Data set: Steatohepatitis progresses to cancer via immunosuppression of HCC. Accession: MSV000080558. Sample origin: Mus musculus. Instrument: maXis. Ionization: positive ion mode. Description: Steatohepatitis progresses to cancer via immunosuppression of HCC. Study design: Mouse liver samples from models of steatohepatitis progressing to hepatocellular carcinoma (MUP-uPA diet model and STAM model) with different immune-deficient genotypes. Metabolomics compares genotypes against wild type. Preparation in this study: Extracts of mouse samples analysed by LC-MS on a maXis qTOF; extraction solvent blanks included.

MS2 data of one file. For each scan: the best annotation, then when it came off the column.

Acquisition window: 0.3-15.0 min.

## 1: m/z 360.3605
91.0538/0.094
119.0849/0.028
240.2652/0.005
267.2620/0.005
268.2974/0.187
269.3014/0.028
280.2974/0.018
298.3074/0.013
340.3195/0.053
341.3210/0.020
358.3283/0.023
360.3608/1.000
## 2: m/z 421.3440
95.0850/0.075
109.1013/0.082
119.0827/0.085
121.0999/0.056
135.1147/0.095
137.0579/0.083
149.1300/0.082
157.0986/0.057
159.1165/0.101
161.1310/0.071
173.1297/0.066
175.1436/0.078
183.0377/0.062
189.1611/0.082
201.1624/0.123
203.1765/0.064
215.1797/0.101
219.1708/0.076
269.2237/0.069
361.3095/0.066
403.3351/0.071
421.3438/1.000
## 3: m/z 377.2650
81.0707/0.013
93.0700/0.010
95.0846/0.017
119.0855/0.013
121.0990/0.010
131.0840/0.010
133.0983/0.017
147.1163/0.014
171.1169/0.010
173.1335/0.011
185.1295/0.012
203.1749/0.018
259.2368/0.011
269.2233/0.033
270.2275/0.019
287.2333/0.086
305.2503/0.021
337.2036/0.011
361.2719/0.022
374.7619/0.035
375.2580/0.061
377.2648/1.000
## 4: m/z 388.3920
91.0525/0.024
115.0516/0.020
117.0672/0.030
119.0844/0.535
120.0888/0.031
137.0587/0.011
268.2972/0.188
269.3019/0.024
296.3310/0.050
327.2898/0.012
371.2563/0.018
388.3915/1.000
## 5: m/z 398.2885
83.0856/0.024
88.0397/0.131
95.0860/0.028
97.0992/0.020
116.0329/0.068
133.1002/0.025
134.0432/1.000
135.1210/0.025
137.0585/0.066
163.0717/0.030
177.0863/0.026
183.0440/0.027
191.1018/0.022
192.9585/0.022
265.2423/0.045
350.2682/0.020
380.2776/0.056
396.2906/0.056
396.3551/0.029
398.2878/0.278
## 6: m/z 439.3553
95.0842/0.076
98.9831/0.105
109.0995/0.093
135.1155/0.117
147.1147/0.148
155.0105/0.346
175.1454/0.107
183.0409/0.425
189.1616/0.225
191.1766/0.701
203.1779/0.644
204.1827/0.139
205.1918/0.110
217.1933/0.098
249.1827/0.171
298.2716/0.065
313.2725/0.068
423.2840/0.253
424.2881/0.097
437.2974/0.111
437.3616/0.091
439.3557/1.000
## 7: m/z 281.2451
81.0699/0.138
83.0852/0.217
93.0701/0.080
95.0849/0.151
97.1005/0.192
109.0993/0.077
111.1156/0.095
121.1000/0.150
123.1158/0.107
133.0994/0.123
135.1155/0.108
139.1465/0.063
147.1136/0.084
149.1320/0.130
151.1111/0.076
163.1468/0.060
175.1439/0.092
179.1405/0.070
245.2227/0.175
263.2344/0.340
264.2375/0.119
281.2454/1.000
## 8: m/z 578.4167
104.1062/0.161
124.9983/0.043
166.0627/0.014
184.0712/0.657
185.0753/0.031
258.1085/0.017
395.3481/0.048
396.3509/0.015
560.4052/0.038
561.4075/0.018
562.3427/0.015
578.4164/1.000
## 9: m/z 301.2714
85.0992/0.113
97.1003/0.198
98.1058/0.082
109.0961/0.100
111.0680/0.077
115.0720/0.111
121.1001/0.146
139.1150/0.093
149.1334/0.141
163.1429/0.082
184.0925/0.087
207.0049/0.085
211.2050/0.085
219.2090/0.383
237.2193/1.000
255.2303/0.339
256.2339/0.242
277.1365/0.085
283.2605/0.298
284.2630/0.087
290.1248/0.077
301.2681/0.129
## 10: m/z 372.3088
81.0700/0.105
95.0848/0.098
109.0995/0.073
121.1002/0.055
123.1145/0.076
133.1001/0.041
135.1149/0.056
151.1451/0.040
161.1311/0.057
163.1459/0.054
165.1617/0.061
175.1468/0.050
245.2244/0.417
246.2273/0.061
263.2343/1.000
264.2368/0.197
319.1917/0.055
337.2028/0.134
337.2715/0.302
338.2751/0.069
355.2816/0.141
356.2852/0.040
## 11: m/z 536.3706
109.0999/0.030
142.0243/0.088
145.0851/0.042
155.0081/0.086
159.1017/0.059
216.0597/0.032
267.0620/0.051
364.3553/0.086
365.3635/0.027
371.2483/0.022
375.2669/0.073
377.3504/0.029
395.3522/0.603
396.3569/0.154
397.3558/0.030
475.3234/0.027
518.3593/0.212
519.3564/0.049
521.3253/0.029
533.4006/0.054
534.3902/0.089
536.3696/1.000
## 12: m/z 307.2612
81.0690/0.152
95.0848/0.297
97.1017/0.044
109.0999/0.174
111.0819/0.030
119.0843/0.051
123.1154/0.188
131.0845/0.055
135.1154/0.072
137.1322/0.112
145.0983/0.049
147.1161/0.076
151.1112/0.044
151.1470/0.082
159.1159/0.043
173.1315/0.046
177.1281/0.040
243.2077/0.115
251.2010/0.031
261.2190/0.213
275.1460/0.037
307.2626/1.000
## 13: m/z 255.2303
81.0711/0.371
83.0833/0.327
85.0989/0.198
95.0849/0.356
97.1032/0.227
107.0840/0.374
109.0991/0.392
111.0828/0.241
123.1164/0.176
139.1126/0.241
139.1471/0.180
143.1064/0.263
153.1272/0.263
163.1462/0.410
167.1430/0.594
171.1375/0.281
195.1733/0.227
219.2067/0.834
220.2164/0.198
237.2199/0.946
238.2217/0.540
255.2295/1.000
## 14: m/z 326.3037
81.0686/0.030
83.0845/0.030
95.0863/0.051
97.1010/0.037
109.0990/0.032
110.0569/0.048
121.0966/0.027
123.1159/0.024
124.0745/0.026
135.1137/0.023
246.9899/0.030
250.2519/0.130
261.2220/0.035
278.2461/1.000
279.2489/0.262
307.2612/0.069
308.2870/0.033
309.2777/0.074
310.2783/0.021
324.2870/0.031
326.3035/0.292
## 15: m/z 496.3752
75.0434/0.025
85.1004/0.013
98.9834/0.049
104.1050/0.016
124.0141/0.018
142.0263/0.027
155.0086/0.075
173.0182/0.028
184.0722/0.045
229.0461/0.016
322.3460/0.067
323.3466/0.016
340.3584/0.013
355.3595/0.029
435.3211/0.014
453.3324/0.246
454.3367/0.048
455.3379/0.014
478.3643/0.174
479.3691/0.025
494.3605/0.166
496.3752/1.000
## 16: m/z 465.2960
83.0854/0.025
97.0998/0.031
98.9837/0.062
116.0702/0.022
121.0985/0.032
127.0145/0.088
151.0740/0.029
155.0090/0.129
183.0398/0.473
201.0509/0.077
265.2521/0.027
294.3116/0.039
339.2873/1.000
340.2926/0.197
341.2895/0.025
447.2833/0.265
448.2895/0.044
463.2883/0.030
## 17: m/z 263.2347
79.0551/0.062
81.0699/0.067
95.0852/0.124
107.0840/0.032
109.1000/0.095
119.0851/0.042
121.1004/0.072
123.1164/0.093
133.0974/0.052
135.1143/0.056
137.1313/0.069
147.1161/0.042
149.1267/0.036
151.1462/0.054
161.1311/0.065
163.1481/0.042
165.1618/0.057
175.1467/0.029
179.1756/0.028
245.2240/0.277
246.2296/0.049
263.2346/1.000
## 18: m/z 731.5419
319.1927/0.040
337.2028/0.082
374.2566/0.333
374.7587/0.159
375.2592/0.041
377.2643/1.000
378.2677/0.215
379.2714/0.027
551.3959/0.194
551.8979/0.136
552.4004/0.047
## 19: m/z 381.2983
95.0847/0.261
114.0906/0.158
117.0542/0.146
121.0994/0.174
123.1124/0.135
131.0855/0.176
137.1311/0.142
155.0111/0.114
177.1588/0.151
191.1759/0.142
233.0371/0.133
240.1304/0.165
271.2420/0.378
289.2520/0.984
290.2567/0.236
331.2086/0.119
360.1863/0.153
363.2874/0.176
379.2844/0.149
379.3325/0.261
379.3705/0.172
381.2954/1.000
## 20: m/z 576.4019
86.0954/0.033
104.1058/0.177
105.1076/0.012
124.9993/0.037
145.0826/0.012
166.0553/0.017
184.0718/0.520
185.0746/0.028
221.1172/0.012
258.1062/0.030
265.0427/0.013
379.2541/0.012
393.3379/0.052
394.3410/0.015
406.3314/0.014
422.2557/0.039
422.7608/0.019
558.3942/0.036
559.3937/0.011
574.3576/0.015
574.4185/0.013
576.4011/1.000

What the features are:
1 (360.3605): Cetalkonium, CCCCCCCCCCCCCCCC[N+](C)(C)Cc1ccccc1 or a close isomer (C25H46N, [M]+). Likely class: Benzene and substituted derivatives. Retention time: 9.16 min.
Annotated peaks: 91.0538 C7H7+ | 119.0849 C9H11+ | 268.2974 C18H38N+ (C7H8 lost) | 280.2974 C19H38N+ (C6H8 lost) | 360.3608 C25H46N+ (precursor)
Possible structures for C25H46N [M]+ (probability): Cetalkonium, CCCCCCCCCCCCCCCC[N+](C)(C)Cc1ccccc1, p=0.93 | none of these, p=0.07
2 (421.3440): Ion formula C30H45O+; adduct and structure open. Retention time: 8.84 min.
Annotated peaks: 95.0850 C7H11+ | 109.1013 C8H13+ | 121.0999 C9H13+ | 135.1147 C10H15+ | 149.1300 C11H17+ | 157.0986 C12H13+ | 159.1165 C12H15+ | 161.1310 C12H17+ | 173.1297 C13H17+ | 189.1611 C14H21+ | 201.1624 C15H21+ | 203.1765 C15H23+ | 215.1797 C16H23+ | 219.1708 C15H23O+ | 269.2237 C20H29+ | 403.3351 C30H43+ (H2O lost) | 421.3438 C30H45O+ (precursor)
3 (377.2650): [M+Na]+ of MG 18:2, C21H38O4. This ion alone may not settle the call. Retention time: 9.00 min.
Annotated peaks: 81.0707 C6H9+ | 93.0700 C7H9+ | 95.0846 C7H11+ | 119.0855 C9H11+ | 131.0840 C10H11+ | 147.1163 C11H15+ | 171.1169 C13H15+ | 377.2648 C21H38NaO4+ (precursor)
4 (388.3920): Ion formula C27H50N+; adduct and structure open. Retention time: 9.58 min.
Annotated peaks: 91.0525 C7H7+ | 117.0672 C9H9+ | 119.0844 C9H11+ | 268.2972 C18H38N+ | 296.3310 C20H42N+ (C7H8 lost) | 388.3915 C27H50N+ (precursor)
5 (398.2885): C22H40NO5+; most likely C22H39NO5 as [M+H]+. No structure assigned. Likely class: Carboxylic acids and derivatives. Retention time: 8.89 min.
Annotated peaks: 88.0397 C3H6NO2+ | 116.0329 C4H6NO3+ | 134.0432 C4H8NO4+ | 137.0585 C8H9O2+ | 380.2776 C22H38NO4+ (H2O lost) | 398.2878 C22H40NO5+ (precursor)
6 (439.3553): Ion formula C30H47O2+; adduct and structure open. Likely class: Prenol lipids. Retention time: 9.48 min.
Annotated peaks: 95.0842 C7H11+ | 109.0995 C8H13+ | 135.1155 C10H15+ | 147.1147 C11H15+ | 175.1454 C13H19+ | 189.1616 C14H21+ | 191.1766 C14H23+ | 203.1779 C15H23+ | 205.1918 C15H25+ | 217.1933 C16H25+ | 249.1827 C16H25O2+ | 439.3557 C30H47O2+ (precursor)
7 (281.2451): Ion formula C18H33O2+; adduct and structure open. Likely class: Fatty Acyls. Retention time: 9.60 min.
Annotated peaks: 81.0699 C6H9+ | 83.0852 C6H11+ | 93.0701 C7H9+ | 95.0849 C7H11+ | 97.1005 C7H13+ | 109.0993 C8H13+ | 111.1156 C8H15+ | 121.1000 C9H13+ | 123.1158 C9H15+ | 133.0994 C10H13+ | 135.1155 C10H15+ | 139.1465 C10H19+ | 149.1320 C11H17+ | 151.1111 C10H15O+ | 163.1468 C12H19+ | 179.1405 C12H19O+ | 245.2227 C18H29+ (2 H2O lost) | 263.2344 C18H31O+ (H2O lost) | 281.2454 C18H33O2+ (precursor)
8 (578.4167): LPC 22:1, C30H60NO7P, [M+H]+; lysophosphatidylcholine by its class-specific fragments. Retention time: 9.60 min.
Annotated peaks: 104.1062 C5H14NO+ | 124.9983 C2H6O4P+ | 184.0712 C5H15NO4P+ | 395.3481 C25H47O3+ | 560.4052 C30H59NO6P+ (H2O lost)
9 (301.2714): C18H37O3+; most likely C18H36O3 as [M+H]+. No structure assigned. Likely class: Fatty Acyls. Retention time: 9.33 min.
Annotated peaks: 85.0992 C6H13+ | 97.1003 C7H13+ | 121.1001 C9H13+ | 211.2050 C14H27O+ (C4H10O2 lost) | 219.2090 C16H27+ (C2H10O3 lost) | 237.2193 C16H29O+ (C2H8O2 lost) | 255.2303 C16H31O2+ (C2H6O lost) | 283.2605 C18H35O2+ (H2O lost) | 301.2681 C18H37O3+ (precursor)
Possible structures for C18H36O3 [M+H]+ (probability): ethyl 10-hydroxyhexadecanoate, CCCCCCC(O)CCCCCCCCC(=O)OCC, p=0.06 | ethyl 11-hydroxyhexadecanoate, CCCCCC(O)CCCCCCCCCC(=O)OCC, p=0.05 | ethyl 16-hydroxyhexadecanoate, CCOC(=O)CCCCCCCCCCCCCCCO, p=0.04 | none of these, p=0.85
10 (372.3088): Ion formula C21H42NO4+; adduct and structure open. Retention time: 9.18 min.
Annotated peaks: 81.0700 C6H9+ | 95.0848 C7H11+ | 109.0995 C8H13+ | 121.1002 C9H13+ | 123.1145 C9H15+ | 133.1001 C10H13+ | 135.1149 C10H15+ | 161.1311 C12H17+ | 163.1459 C12H19+ | 165.1617 C12H21+ | 175.1468 C13H19+ | 245.2244 C18H29+ | 263.2343 C18H31O+ | 337.2715 C21H37O3+ (H2O + NH3 lost) | 355.2816 C21H39O4+ (NH3 lost)
11 (536.3706): Fragments are those of a lysophosphatidylethanolamine. Mass fits LPE 22:1, C27H54NO7P, as [M+H]+. Retention time: 9.49 min.
Annotated peaks: 109.0999 C8H13+ | 142.0243 C2H9NO4P+ | 145.0851 C7H13O3+ | 155.0081 C3H8O5P+ | 159.1017 C8H15O3+ | 216.0597 C5H15NO6P+ | 364.3553 C24H46NO+ | 395.3522 C25H47O3+ | 518.3593 C27H53NO6P+ (H2O lost) | 536.3696 C27H55NO7P+ (precursor)
12 (307.2612): [M+H]+ of FA 18:3 ethyl ester, C20H34O2; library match, given at the level the spectrum supports. The chain is known only by its carbons and double bonds. Compound class: fatty acid ester. Retention time: 9.42 min.
Annotated peaks: 81.0690 C6H9+ | 95.0848 C7H11+ | 97.1017 C7H13+ | 109.0999 C8H13+ | 119.0843 C9H11+ | 123.1154 C9H15+ | 131.0845 C10H11+ | 135.1154 C10H15+ | 137.1322 C10H17+ | 145.0983 C11H13+ | 147.1161 C11H15+ | 151.1112 C10H15O+ | 151.1470 C11H19+ | 159.1159 C12H15+ | 243.2077 C18H27+ (C2H8O2 lost) | 251.2010 C16H27O2+ (C4H8 lost) | 261.2190 C18H29O+ (C2H6O lost) | 307.2626 C20H35O2+ (precursor)
13 (255.2303): Ion formula C16H31O2+; adduct and structure open. Retention time: 9.53 min.
Annotated peaks: 83.0833 C6H11+ | 85.0989 C6H13+ | 95.0849 C7H11+ | 107.0840 C8H11+ | 109.0991 C8H13+ | 123.1164 C9H15+ | 139.1471 C10H19+ | 143.1064 C8H15O2+ | 153.1272 C10H17O+ | 167.1430 C11H19O+ (C5H12O lost) | 171.1375 C10H19O2+ (C6H12 lost) | 195.1733 C13H23O+ (C3H8O lost) | 219.2067 C16H27+ (2 H2O lost) | 237.2199 C16H29O+ (H2O lost) | 255.2295 C16H31O2+ (precursor)
14 (326.3037): Ion formula C20H40NO2+; adduct and structure open. Retention time: 9.35 min.
Annotated peaks: 95.0863 C7H11+ | 250.2519 C17H32N+ (C3H8O2 lost) | 278.2461 C18H32NO+ (C2H8O lost) | 309.2777 C20H37O2+ (NH3 lost) | 326.3035 C20H40NO2+ (precursor)
15 (496.3752): Ion formula C25H55NO6P+; adduct and structure open. Likely class: Glycerophospholipids. Retention time: 9.56 min.
Annotated peaks: 75.0434 C3H7O2+ | 85.1004 C6H13+ | 98.9834 H4O4P+ | 104.1050 C5H14NO+ | 124.0141 C2H7NO3P+ | 155.0086 C3H8O5P+ | 173.0182 C3H10O6P+ | 322.3460 C22H44N+ | 435.3211 C23H48O5P+ (C2H7NO lost) | 453.3324 C23H50O6P+ (C2H5N lost) | 478.3643 C25H53NO5P+ (H2O lost) | 496.3752 C25H55NO6P+ (precursor)
16 (465.2960): C23H46O7P+; most likely C23H45O7P as [M+H]+. No structure assigned. Likely class: Glycerophospholipids. Retention time: 9.22 min.
Annotated peaks: 98.9837 H4O4P+ | 127.0145 C2H8O4P+ | 155.0090 C3H8O5P+ | 183.0398 C5H12O5P+ | 339.2873 C21H39O3+ | 447.2833 C23H44O6P+ (H2O lost)
Possible structures for C23H45O7P [M+H]+ (probability): CCCCCCCCC=CCCCCCCCC(=O)OCC(O)COP(=O)(O)OCC, p=0.48 | CCCCCCCCC=CCCCCCCCC(=O)OCC(O)COP(=O)(OC)OC, p=0.19 | none of these, p=0.33
17 (263.2347): Ion formula C18H31O+; adduct and structure open. Likely class: Fatty Acyls. Possibly formed in the source. Retention time: 9.16 min.
Annotated peaks: 79.0551 C6H7+ | 81.0699 C6H9+ | 95.0852 C7H11+ | 107.0840 C8H11+ | 109.1000 C8H13+ | 119.0851 C9H11+ | 121.1004 C9H13+ | 123.1164 C9H15+ | 135.1143 C10H15+ | 137.1313 C10H17+ | 147.1161 C11H15+ | 151.1462 C11H19+ | 161.1311 C12H17+ | 163.1481 C12H19+ | 165.1618 C12H21+ (C6H10O lost) | 175.1467 C13H19+ (C5H12O lost) | 245.2240 C18H29+ (H2O lost) | 263.2346 C18H31O+ (precursor)
18 (731.5419): Ion formula C42H76NaO8+; adduct and structure open. Retention time: 9.17 min.
19 (381.2983): Ion formula C23H41O4+; adduct and structure open. Retention time: 9.42 min.
Annotated peaks: 95.0847 C7H11+ | 117.0542 C5H9O3+ | 121.0994 C9H13+ | 131.0855 C10H11+ | 137.1311 C10H17+ | 191.1759 C14H23+ | 271.2420 C20H31+ | 289.2520 C20H33O+ (C3H8O3 lost) | 363.2874 C23H39O3+ (H2O lost) | 381.2954 C23H41O4+ (precursor)
20 (576.4019): LPC 22:2, C30H58NO7P, [M+H]+; lysophosphatidylcholine by its class-specific fragments. Retention time: 8.95 min.
Annotated peaks: 86.0954 C5H12N+ | 104.1058 C5H14NO+ | 124.9993 C2H6O4P+ | 184.0718 C5H15NO4P+ | 258.1062 C8H21NO6P+ | 576.4011 C30H59NO7P+ (precursor)
